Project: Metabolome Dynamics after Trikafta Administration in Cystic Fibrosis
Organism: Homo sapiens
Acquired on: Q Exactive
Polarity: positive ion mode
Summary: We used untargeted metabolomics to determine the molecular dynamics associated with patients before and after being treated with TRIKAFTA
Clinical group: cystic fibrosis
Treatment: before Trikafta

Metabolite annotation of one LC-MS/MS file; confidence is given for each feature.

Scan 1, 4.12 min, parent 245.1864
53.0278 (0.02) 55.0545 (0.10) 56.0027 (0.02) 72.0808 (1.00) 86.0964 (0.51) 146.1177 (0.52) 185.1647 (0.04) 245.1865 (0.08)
Ion C12H25N2O3+, likely [M+H]+ of C12H24N2O3; structure open. Likely class: Carboxylic acids and derivatives. Estimated probability 1.00.
Peak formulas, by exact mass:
- 55.0545: C4H7+
- 72.0808: C4H10N+
- 86.0964: C5H12N+
- 146.1177: C7H16NO2+
- 245.1865: C12H25N2O3+ (precursor)

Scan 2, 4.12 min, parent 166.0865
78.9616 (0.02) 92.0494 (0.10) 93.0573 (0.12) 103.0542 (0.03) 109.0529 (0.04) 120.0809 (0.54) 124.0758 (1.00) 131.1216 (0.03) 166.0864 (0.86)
Composition C9H12NO2+; not identified further. Likely class: Benzene and substituted derivatives. May be an in-source fragment. Estimated probability 1.00.
Peak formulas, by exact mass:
- 92.0494: C6H6N+
- 93.0573: C6H7N+•
- 120.0809: C8H10N+
- 124.0758: C7H10NO+
- 166.0864: C9H12NO2+ (precursor)

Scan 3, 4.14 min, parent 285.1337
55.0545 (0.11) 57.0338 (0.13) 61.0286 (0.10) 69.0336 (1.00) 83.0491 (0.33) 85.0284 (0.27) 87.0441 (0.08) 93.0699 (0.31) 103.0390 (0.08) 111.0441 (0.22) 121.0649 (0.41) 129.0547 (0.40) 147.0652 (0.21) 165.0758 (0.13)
Composition C14H21O6+; not identified further. Estimated probability 1.00.
Peak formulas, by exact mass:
- 55.0545: C4H7+
- 57.0338: C3H5O+
- 61.0286: C2H5O2+
- 69.0336: C4H5O+
- 83.0491: C5H7O+
- 85.0284: C4H5O2+
- 87.0441: C4H7O2+
- 93.0699: C7H9+
- 103.0390: C4H7O3+
- 111.0441: C6H7O2+
- 121.0649: C8H9O+
- 129.0547: C6H9O3+
- 147.0652: C6H11O4+
- 165.0758: C6H13O5+
